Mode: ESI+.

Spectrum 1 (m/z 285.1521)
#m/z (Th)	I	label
81.0701	155	C6H9+
93.0700	179	C7H9+ loss of C8H16O3S
95.0856	226	C7H11+ loss of C8H14O3S
107.0856	418	C8H11+ loss of C7H14O3S
109.0649	156	C7H9O+ loss of C8H16O2S
109.1013	145	C8H13+ loss of C7H12O3S
119.0857	210	C9H11+ loss of C6H14O3S
121.1012	363
123.1169	286	C9H15+ loss of C6H10O3S
133.1013	275	C10H13+ loss of C5H12O3S
135.1169	343	C10H15+ loss of C5H10O3S
137.1326	188	C10H17+ loss of C5H8O3S
145.1013	185	C11H13+ loss of C4H12O3S
147.1169	241	C11H15+ loss of C4H10O3S
165.1276	999	C11H17O+ loss of C4H8O2S
173.1327	241	C13H17+ loss of C2H8O3S
189.1640	165	C14H21+ loss of CH4O3S
191.1431	209	C13H19O+ loss of C2H6O2S
219.1746	192	C15H23O+ loss of H2O2S
223.1516	297	C14H23S+ loss of CH2O3
267.1408	504	C15H23O2S+ loss of H2O
285.1518	755	precursor
Annotation: The ion is C15H25O3S+. Estimated probability 0.98. RT = 441 s

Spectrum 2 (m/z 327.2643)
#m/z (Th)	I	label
81.0701	25
83.0493	69	C5H7O+
93.0700	26
95.0856	47	C7H11+
97.0649	56	C6H9O+
99.0442	26
107.0855	23
109.0649	34
109.1013	21
112.0757	210	C6H10NO+
137.0962	33
139.1118	376	C9H15O+ loss of C9H20N2O2
154.1227	999	C9H16NO+ loss of C9H19NO2
155.1067	150	C9H15O2+ loss of C9H20N2O
214.1803	214	C12H24NO2+ loss of C6H11NO
327.2657	40	precursor
Annotation: The ion is C18H35N2O3+. Estimated probability 0.97. RT = 430 s

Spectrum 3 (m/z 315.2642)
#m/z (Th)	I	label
93.0700	28
95.0856	101	C7H11+
97.0649	46	C6H9O+
99.0442	38
105.0700	30
107.0857	29
111.0806	40	C7H11O+
119.0856	41	C9H11+ loss of C8H24N2O3
123.0806	44	C8H11O+ loss of C9H24N2O2
129.0369	30
139.0755	78	C8H11O2+ loss of C9H24N2O
155.1431	36
157.0863	94	C8H13O3+ loss of C9H22N2
161.1325	91	C12H17+ loss of C5H18N2O3
173.1326	38
175.1483	41
193.1588	85
212.2011	999	C13H26NO+ loss of C4H9NO2
217.1588	48
223.1153	76
235.1694	81
297.1502	345
Annotation: The ion is C17H35N2O3+. Estimated probability 0.99. RT = 434 s.
Ranked candidates for C17H34N2O3 [M+H]+: 2-[3-(decanoylamino)propyl-dimethylazaniumyl]acetate, CCCCCCCCCC(=O)NCCC[N+](C)(C)CC(=O)[O-] 0.25; other 0.75

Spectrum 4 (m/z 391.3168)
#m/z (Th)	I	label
98.0965	162	C6H12N+
114.0914	40
116.1071	53	C6H14NO+
138.1278	22
149.0235	74
156.1385	315	C9H18NO+
174.1490	999	C9H20NO2+
200.1645	159	C11H22NO2+ loss of C9H21NO3
218.1754	22
373.3065	20
391.3170	359	precursor
Annotation: Likely formula C20H42N2O5 ([M+H]+, ion C20H43N2O5+). Estimated probability 0.73. RT = 445 s

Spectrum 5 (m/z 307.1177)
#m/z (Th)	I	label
161.1326	21
217.0498	999	C12H9O4+ loss of C4H10O2
289.1074	399	C16H17O5+ loss of H2O
289.1789	21
307.1180	188	precursor
Annotation: Likely formula C16H18O6 ([M+H]+, ion C16H19O6+). Estimated probability 0.93. RT = 407 s

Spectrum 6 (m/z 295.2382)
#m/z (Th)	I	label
79.0545	26
81.0701	91	C6H9+
91.0543	20
95.0856	66	C7H11+
96.0808	47	C6H10N+ loss of C11H21NO2
98.0965	65	C6H12N+ loss of C11H19NO2
105.0700	41	C8H9+ loss of C9H22N2O2
107.0856	82	C8H11+ loss of C9H20N2O2
109.0650	42	C7H9O+ loss of C10H22N2O
114.0914	138	C6H12NO+ loss of C11H19NO
119.0856	21
121.1012	33
126.0914	122	C7H12NO+ loss of C10H19NO
131.0856	58	C10H11+ loss of C7H20N2O2
147.1170	24
149.0963	66	C10H13O+ loss of C7H18N2O
165.1275	222	C11H17O+ loss of C6H14N2O
167.1068	23
182.1540	71	C11H20NO+ loss of C6H11NO
250.2167	63	C16H28NO+ loss of CH3NO
278.2117	999	C17H28NO2+ loss of NH3
295.2384	348	precursor
Annotation: The ion is C17H31N2O2+. Estimated probability 0.99. RT = 488 s

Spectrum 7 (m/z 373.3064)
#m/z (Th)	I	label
97.0762	20
101.0599	25
111.0441	44	C6H7O2+
115.0867	999	C5H11N2O+
116.0707	86	C5H10NO2+
129.0546	26
133.0969	28
141.0657	30
155.0705	79	C8H11O3+
157.0979	21
173.0811	163	C8H13O4+
319.2754	33
337.2853	100	C20H37N2O2+ loss of 2 H2O
355.2958	120	C20H39N2O3+ loss of H2O
356.2803	24
373.3029	63	precursor
Annotation: Likely formula C20H40N2O4 ([M+H]+, ion C20H41N2O4+). Class: Carboxylic acids and derivatives. Estimated probability 0.97. RT = 529 s

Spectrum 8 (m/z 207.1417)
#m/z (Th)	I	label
77.0058	987	C2H5OS+ loss of C8H18O
93.0699	58	C7H9+ loss of C3H14O2S
99.0441	43
105.0700	69
107.0856	104	C8H11+ loss of C2H12O2S
109.0649	71
119.0857	90
121.1012	116
123.0806	53
133.1013	58
147.0805	63
147.1171	136
149.0963	263
149.1328	47
151.0759	47
161.0967	108
161.1326	116
165.1277	81
171.1171	60
189.0913	50
189.1275	189
207.1409	999	precursor
Annotation: The ion is C10H23O2S+. This ion alone may not settle the call. Estimated probability 0.94. RT = 443 s

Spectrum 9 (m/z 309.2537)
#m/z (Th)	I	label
81.0701	59	C6H9+
83.0857	27
93.0700	26
95.0856	127	C7H11+
96.0808	46	C6H10N+
98.0965	74	C6H12N+
105.0699	24
107.0855	32
109.1013	47	C8H13+
114.0914	148	C6H12NO+ loss of C12H21NO
119.0854	23
121.1012	30
123.0805	25
126.0914	122	C7H12NO+ loss of C11H21NO
133.1013	26
161.1328	33
179.1076	36
179.1431	267	C12H19O+ loss of C6H14N2O
196.1697	112	C12H22NO+ loss of C6H11NO
264.2324	80	C17H30NO+ loss of CH3NO
292.2272	999	C18H30NO2+ loss of NH3
309.2539	380	precursor
Annotation: The ion is C18H33N2O2+. Estimated probability 0.98. RT = 533 s

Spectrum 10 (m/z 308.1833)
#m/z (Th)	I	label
177.1275	71	C12H17O+ loss of C3H10NNaO3
195.1379	31
197.1171	23
204.1054	37
215.1279	114	C11H19O4+ loss of C4H8NNa
273.1704	31
276.1572	999	C14H23NNaO3+ loss of CH4O
308.1835	601	precursor
Annotation: The ion is C15H27NNaO4+. This ion alone may not settle the call. Estimated probability 0.97. RT = 430 s

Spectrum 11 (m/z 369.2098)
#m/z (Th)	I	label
85.0649	50	C5H9O+
95.0492	51	C6H7O+
97.0650	59	C6H9O+
99.0441	64	C5H7O2+
107.0855	82	C8H11+
109.0649	82	C7H9O+
123.0806	58	C8H11O+
133.1013	55	C10H13+
163.0577	154	C10H11S+
171.1165	62	C13H15+ loss of C7H18O4S
177.0736	161	C11H13S+ loss of C9H20O4
191.0893	131	C12H15S+ loss of C8H18O4
200.1559	90
204.0965	76
205.1049	209	C13H17S+ loss of C7H16O4
229.1589	265	C16H21O+ loss of C4H12O3S
279.1417	999	C16H23O2S+ loss of C4H10O2
293.1573	658	C17H25O2S+ loss of C3H8O2
333.1895	103	C20H29O2S+ loss of 2 H2O
334.1731	50
351.2004	147
369.2101	631	precursor
Annotation: Precursor ion composition C20H33O4S+; no structure assigned. RT = 408 s

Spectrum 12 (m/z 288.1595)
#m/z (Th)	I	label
95.0857	57	C7H11+ loss of C10H11NO3
96.0808	546	C6H10N+ loss of C11H12O3
107.0491	140	C7H7O+ loss of C10H15NO2
107.0857	53	C8H11+ loss of C9H11NO3
114.0914	999	C6H12NO+ loss of C11H10O2
115.0543	64	C9H7+ loss of C8H15NO3
127.0755	60	C7H11O2+ loss of C10H11NO
129.0699	439	C10H9+ loss of C7H13NO3
131.0491	65	C9H7O+ loss of C8H15NO2
133.0649	80	C9H9O+ loss of C8H13NO2
140.1070	139	C8H14NO+ loss of C9H8O2
145.1013	51	C11H13+ loss of C6H9NO3
147.1169	60	C11H15+ loss of C6H7NO3
165.1276	67	C11H17O+ loss of C6H5NO2
166.0862	66	C9H12NO2+ loss of C8H10O
175.0754	337	C11H11O2+ loss of C6H11NO
228.1385	719	C15H18NO+ loss of C2H4O2
235.1694	397
239.1286	54
253.1801	234
270.1532	85
288.1602	173	precursor
Annotation: The ion is C17H22NO3+. Estimated probability 1.00. RT = 446 s

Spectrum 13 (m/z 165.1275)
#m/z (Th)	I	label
79.0545	27
81.0701	71	C6H9+ loss of C5H8O
83.0857	22
93.0700	26
95.0492	999	C6H7O+ loss of C5H10
95.0855	45	C7H11+ loss of C4H6O
105.0700	85	C8H9+ loss of C3H8O
107.0856	180	C8H11+ loss of C3H6O
109.0649	562	C7H9O+ loss of C4H8
119.0856	71	C9H11+ loss of C2H6O
121.1012	53
123.0805	41	C8H11O+ loss of C3H6
123.1168	29
137.0962	28
147.0805	35
147.1169	185	C11H15+ loss of H2O
165.1275	865	precursor
Annotation: The ion is C11H17O+. Estimated probability 1.00. RT = 410 s

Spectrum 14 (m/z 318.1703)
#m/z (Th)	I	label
81.0701	24
91.0542	34
95.0492	21
95.0856	27
97.0648	25
105.0336	595	C7H5O+
109.1012	22
114.0914	31
115.0754	119	C6H11O2+
147.1169	21
161.1326	36
163.0755	999	C10H11O2+ loss of C8H13NO2
173.1344	25
201.1639	48	C15H21+ loss of C3H3NO4
219.1744	60	C15H23O+ loss of C3HNO3
237.1488	59	C14H21O3+ loss of C4H3NO
237.1853	43
318.1714	47	precursor
Annotation: The ion is C18H24NO4+. Estimated probability 0.99. RT = 486 s

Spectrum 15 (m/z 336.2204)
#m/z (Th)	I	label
75.0266	999	C3H7S+
98.0965	127	C6H12N+
99.0442	25
107.0857	27
109.0649	25
116.1071	254	C6H14NO+
117.0734	167	C6H13S+
119.0163	337	C4H7O2S+
148.0790	30
163.1119	48	C11H15O+ loss of C5H19NO3S
172.1155	28
176.1648	76	C9H22NO2+ loss of C7H12O2S
190.1262	115	C9H20NOS+ loss of C7H14O3
223.1329	35
234.1161	127	C10H20NO3S+ loss of C6H14O
250.1835	54	C12H28NO2S+ loss of C4H6O2
276.1631	103	C13H26NO3S+ loss of C3H8O
294.1737	245	C13H28NO4S+ loss of C3H6
301.1167	26
301.1494	42
319.1545	60
336.2207	992	precursor
Annotation: Tentative composition C16H34NO4S+. Estimated probability 0.69. RT = 408 s

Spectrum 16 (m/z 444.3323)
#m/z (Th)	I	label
95.0857	297	C7H11+
97.0648	262	C6H9O+
105.0701	190	C8H9+
107.0856	222	C8H11+
109.0650	133	C7H9O+
109.1013	215	C8H13+
115.0754	999	C6H11O2+
119.0856	203	C9H11+
121.1012	337
123.1169	266	C9H15+
133.1012	241	C10H13+
135.1168	190	C10H15+
137.0962	207	C9H13O+
145.1014	147	C11H13+
147.1169	286	C11H15+
159.1169	171	C12H15+
161.1326	862	C12H17+
179.1432	133	C12H19O+
191.1796	164	C14H23+
201.1639	287	C15H21+
219.1746	973	C15H23O+
237.1852	227	C15H25O2+
Annotation: Likely formula C24H42O6 ([M+NH4]+, ion C24H46NO6+). Estimated probability 0.98. RT = 531 s

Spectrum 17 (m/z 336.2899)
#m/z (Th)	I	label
121.0649	26
130.1591	469	C8H20N+
175.1119	24
177.1276	64	C12H17O+ loss of C9H21NO
207.1381	999	C13H19O2+ loss of C8H19N
336.2899	397	precursor
Annotation: The ion is C21H38NO2+. Estimated probability 0.99. RT = 520 s

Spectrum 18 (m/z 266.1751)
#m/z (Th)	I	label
79.0546	38
81.0702	26
85.0650	43	C5H9O+ loss of C10H15NO2
93.0700	72	C7H9+ loss of C8H15NO3
95.0492	28
96.0808	70	C6H10N+ loss of C9H14O3
101.0599	56	C5H9O2+ loss of C10H15NO
107.0856	96	C8H11+ loss of C7H13NO3
109.0648	71	C7H9O+ loss of C8H15NO2
111.0807	42	C7H11O+ loss of C8H13NO2
114.0914	999	C6H12NO+ loss of C9H12O2
117.0701	39
126.0915	77	C7H12NO+ loss of C8H12O2
135.0805	245	C9H11O+ loss of C6H13NO2
152.1069	52	C9H14NO+ loss of C6H10O2
153.0912	163	C9H13O2+ loss of C6H11NO
163.1329	60	C8H19O3+ loss of C7H5N
231.1380	57	C15H19O2+ loss of H2O + NH3
248.1356	28
248.1646	389	C15H22NO2+ loss of H2O
249.1492	36
266.1747	224	precursor
Annotation: The ion is C15H24NO3+. Estimated probability 1.00. RT = 418 s

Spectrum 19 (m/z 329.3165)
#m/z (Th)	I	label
100.1121	59	C6H14N+
114.1278	75	C7H16N+
156.1748	999	C10H22N+ loss of C9H19NO2
200.1646	371	C11H22NO2+ loss of C8H19N
329.3165	309	precursor
Annotation: Likely formula C19H40N2O2 ([M+H]+, ion C19H41N2O2+). Class: Carboxylic acids and derivatives. Estimated probability 0.96. RT = 537 s

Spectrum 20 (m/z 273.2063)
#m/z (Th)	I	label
81.0701	59	C6H9+ loss of C9H20O4
93.0700	87	C7H9+ loss of C8H20O4
95.0856	229	C7H11+ loss of C8H18O4
107.0856	117	C8H11+ loss of C7H18O4
109.0649	168	C7H9O+ loss of C8H20O3
109.1012	78	C8H13+ loss of C7H16O4
113.0961	269	C7H13O+ loss of C8H16O3
121.1012	308
123.1169	145	C9H15+ loss of C6H14O4
129.0910	58	C7H13O2+ loss of C8H16O2
135.1169	999	C10H15+ loss of C5H14O4
145.1013	66	C11H13+ loss of C4H16O4
147.1169	131	C11H15+ loss of C4H14O4
153.1276	68	C10H17O+ loss of C5H12O3
159.1170	154	C12H15+ loss of C3H14O4
165.1275	118
169.1224	72	C10H17O2+ loss of C5H12O2
181.1224	552
201.1638	143	C15H21+ loss of H8O4
219.1745	221	C15H23O+ loss of 3 H2O
237.1851	890	C15H25O2+ loss of 2 H2O
255.1963	208	C15H27O3+ loss of H2O
Annotation: Likely formula C15H28O4 ([M+H]+, ion C15H29O4+). Estimated probability 0.91. RT = 471 s

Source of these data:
Source given for the study: environmental samples
MS platform: Q Exactive
Study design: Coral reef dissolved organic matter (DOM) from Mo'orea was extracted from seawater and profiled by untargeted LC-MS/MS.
Setting: coral reef, Mo'orea
Material: seawater DOM (PPL extract)
Method: Q Exactive LC-MS/MS, PPL extract
Data set: Experimental and Environmental Metabolomics of Coral Reef DOM from Moorea, Polynesia (2019)
